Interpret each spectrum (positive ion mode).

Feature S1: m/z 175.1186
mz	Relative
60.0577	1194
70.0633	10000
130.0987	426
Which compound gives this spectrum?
[M+H]+ of Arginine (C6H14N4O2); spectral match. N=C(N)NCCCC(N)C(=O)O. (Carboxylic acids and derivatives). Eluted at 484 s.
Fragment ions: 130.0987 C5H12N3O+ (CH3NO lost)

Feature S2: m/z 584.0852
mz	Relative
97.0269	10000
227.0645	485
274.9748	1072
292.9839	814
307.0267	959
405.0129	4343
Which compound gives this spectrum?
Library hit: Uridine diphosphate glucose; C15H24N2O17P2; [M+NH4]+; C(OP(=O)(O)OP(=O)(O)OC1OC(CO)C(O)C(O)C1O)C1OC(n2ccc(=O)[nH]c2=O)C(O)C1O. Regioisomers cannot be ruled out by MS2. (Nucleosides, nucleotides, and analogues > Pyrimidine nucleotides). Eluted at 455 s.
Fragment ions: 227.0645 C9H11N2O5+

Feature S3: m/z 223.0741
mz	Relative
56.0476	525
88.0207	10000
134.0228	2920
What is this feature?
Cystathionine, C7H14N2O4S, [M+H]+, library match (level 2). SMILES NC(CCSCC(N)C(=O)O)C(=O)O. Belongs to Organic acids and derivatives > Carboxylic acids and derivatives. Eluted at 469 s.
Fragment ions: 88.0207 C3H6NS+

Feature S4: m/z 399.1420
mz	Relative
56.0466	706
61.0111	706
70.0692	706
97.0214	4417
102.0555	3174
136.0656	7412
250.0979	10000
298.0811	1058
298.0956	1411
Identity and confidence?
Composition C15H23N6O5S+; not identified further. Likely class: 5'-deoxyribonucleosides. Eluted at 461 s.
Fragment ions: 61.0111 C2H5S+; 102.0555 C4H8NO2+

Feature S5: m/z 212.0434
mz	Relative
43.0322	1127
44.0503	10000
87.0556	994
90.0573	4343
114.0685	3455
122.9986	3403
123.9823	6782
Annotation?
Phosphocreatine, C4H10N3O5P, [M+H]+, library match (level 2). SMILES N(C)(CC(=O)O)C(N)=NP(=O)(O)O. Belongs to Organic acids and derivatives / Carboxylic acids and derivatives. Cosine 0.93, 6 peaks. Eluted at 454 s.
Fragment ions: 44.0503 C2H6N+; 87.0556 C3H7N2O+

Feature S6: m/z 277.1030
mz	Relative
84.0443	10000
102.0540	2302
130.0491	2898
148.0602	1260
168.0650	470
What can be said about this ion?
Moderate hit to .gamma.-Glutamyl-L-glutamic Acid, C(=O)(CCC(N)C(=O)O)NC(CCC(=O)O)C(=O)O; C10H16N2O7 as [M+H]+. The formula is firmer than the structure. Compound class: Organic acids and derivatives > Carboxylic acids and derivatives. Eluted at 468 s.
Fragment ions: 84.0443 C4H6NO+; 102.0540 C4H8NO2+; 130.0491 C5H8NO3+; 148.0602 C5H10NO4+; 168.0650 C8H10NO3+

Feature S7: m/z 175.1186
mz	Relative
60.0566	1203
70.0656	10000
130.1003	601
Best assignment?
C6H14N4O2, seen as [M+H]+. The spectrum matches Arginine, NC(CCCNC(=N)N)C(=O)O (MSI level 2). Compound class: Organic acids and derivatives > Carboxylic acids and derivatives. Eluted at 477 s.
Fragment ions: 70.0656 C4H8N+

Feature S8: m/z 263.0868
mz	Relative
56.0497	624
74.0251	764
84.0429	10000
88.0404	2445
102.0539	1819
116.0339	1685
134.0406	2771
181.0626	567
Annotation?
Composition C9H15N2O7+; not identified further. Likely class: Carboxylic acids and derivatives. Eluted at 471 s.
Fragment ions: 56.0497 C3H6N+; 84.0429 C4H6NO+; 88.0404 C3H6NO2+; 102.0539 C4H8NO2+; 116.0339 C4H6NO3+

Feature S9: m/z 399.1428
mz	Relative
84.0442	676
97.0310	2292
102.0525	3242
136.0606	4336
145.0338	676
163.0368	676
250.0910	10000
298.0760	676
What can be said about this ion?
Putatively S-adenosyl-L-methionine (C15H22N6O5S, [M+H]+): C[S+](CCC(N)C(=O)[O-])CC1OC(n2cnc3c(N)ncnc32)C(O)C1O. Compound class: 5-deoxyribonucleosides. Eluted at 460 s.
Fragment ions: 84.0442 C4H6NO+

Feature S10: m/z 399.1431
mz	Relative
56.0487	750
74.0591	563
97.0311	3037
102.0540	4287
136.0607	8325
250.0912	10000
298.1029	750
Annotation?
[M+H]+, C15H22N6O5S, Nc1ncnc2c1ncn2C1OC(C[S+](C)CCC(N)C(=O)[O-])C(O)C1O, S-adenosyl-L-methionine [level 2]. Class: Nucleosides, nucleotides, and analogues > 5-deoxyribonucleosides. Eluted at 468 s.
Fragment ions: 56.0487 C3H6N+; 74.0591 C3H8NO+; 102.0540 C4H8NO2+

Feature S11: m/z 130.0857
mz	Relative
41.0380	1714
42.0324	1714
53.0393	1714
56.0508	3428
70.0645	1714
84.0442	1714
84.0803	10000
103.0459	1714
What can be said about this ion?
Composition C6H12NO2+; not identified further. Eluted at 482 s.
Fragment ions: 41.0380 C3H5+ (C3H7NO2 lost); 42.0324 C2H4N+ (C4H8O2 lost); 53.0393 C4H5+ (C2H7NO2 lost); 56.0508 C3H6N+ (C3H6O2 lost); 70.0645 C4H8N+ (C2H4O2 lost); 84.0442 C4H6NO+ (C2H6O lost); 84.0803 C5H10N+ (CH2O2 lost)

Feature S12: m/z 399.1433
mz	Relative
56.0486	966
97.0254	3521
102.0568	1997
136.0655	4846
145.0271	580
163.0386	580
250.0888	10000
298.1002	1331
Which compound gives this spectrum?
[M]+, C15H23N6O5S, OC1C(O)C(C[S+](C)CCC(N)C(=O)O)OC1n1cnc2c(N)ncnc21, S-adenosyl-L-methionine [level 2]. Compound class: 5-deoxyribonucleosides. Eluted at 471 s.
Fragment ions: 56.0486 C3H6N+

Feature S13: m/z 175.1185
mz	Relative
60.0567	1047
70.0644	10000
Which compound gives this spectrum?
Putatively Arginine (C6H14N4O2, [M+H]+): N=C(N)NCCCC(N)C(=O)O. Compound class: Carboxylic acids and derivatives. Eluted at 481 s.
Fragment ions: 70.0644 C4H8N+

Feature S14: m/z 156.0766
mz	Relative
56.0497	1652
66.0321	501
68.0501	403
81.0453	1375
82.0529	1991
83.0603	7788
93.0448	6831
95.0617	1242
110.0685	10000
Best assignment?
[M+H]+ of histidine (C6H9N3O2); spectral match. NC(Cc1cnc[nH]1)C(=O)O. (Organic acids and derivatives / Carboxylic acids and derivatives). Eluted at 460 s.
Fragment ions: 56.0497 C3H6N+; 68.0501 C4H6N+ (C2H4N2O2 lost); 81.0453 C4H5N2+ (piece *Cc1cnc[nH]1); 83.0603 C4H7N2+ (piece *Cc1cnc[nH]1); 93.0448 C5H5N2+ (CH5NO2 lost); 95.0617 C5H7N2+ (CH3NO2 lost)

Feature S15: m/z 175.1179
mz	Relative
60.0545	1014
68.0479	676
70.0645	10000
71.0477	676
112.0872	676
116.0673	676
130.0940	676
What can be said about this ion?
Arginine, C6H14N4O2, [M+H]+, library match (level 2). SMILES C(=O)(O)C(N)CCCNC(=N)N. Belongs to Organic acids and derivatives > Carboxylic acids and derivatives. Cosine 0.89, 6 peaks. Eluted at 461 s.
Fragment ions: 70.0645 C4H8N+; 112.0872 C5H10N3+ (CH5NO2 lost)

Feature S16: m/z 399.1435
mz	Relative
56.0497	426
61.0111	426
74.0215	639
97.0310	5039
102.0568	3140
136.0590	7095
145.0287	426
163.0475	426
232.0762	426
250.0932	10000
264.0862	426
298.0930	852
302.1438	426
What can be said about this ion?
Neutral formula C15H22N6O5S ([M+H]+); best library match S-adenosyl-L-methionine, SMILES C[S+](CCC(N)C(=O)[O-])CC1OC(n2cnc3c(N)ncnc32)C(O)C1O. (Nucleosides, nucleotides, and analogues / 5-deoxyribonucleosides). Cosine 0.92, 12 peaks. Eluted at 466 s.
Fragment ions: 56.0497 C3H6N+; 61.0111 C2H5S+; 250.0932 C10H12N5O3+ (piece *CC1OC(n2cnc3c(N)ncnc32)C(O)C1O); 298.0930 C14H12N5O3+

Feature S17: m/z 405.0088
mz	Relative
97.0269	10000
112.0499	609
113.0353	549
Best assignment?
[M+H]+ of C9H14N2O12P2: Uridine 5'-diphosphate, O=c1ccn(C2OC(COP(=O)(O)OP(=O)(O)O)C(O)C2O)c(=O)[nH]1, or an isomer much like it. Likely class: Pyrimidine nucleotides. Eluted at 483 s.
Fragment ions: 97.0269 C5H5O2+

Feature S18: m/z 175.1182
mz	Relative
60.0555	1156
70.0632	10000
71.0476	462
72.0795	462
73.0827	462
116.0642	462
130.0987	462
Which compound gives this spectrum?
[M+H]+ of Arginine (C6H14N4O2); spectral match. N=C(N)NCCCC(N)C(=O)O. Belongs to Organic acids and derivatives / Carboxylic acids and derivatives. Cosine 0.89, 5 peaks. Eluted at 471 s.
Fragment ions: 72.0795 C4H10N+; 130.0987 C5H12N3O+ (CH3NO lost)

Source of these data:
Species: Homo sapiens
Instrument: ABI Sciex 6600 TripleTOF
Study design: Untargeted metabolomics of wild-type and circLARP2-deficient (CRISPR knockout) PLC hepatocellular carcinoma cells. The study asks how loss of this circular RNA changes cellular metabolism and lipid content.
Run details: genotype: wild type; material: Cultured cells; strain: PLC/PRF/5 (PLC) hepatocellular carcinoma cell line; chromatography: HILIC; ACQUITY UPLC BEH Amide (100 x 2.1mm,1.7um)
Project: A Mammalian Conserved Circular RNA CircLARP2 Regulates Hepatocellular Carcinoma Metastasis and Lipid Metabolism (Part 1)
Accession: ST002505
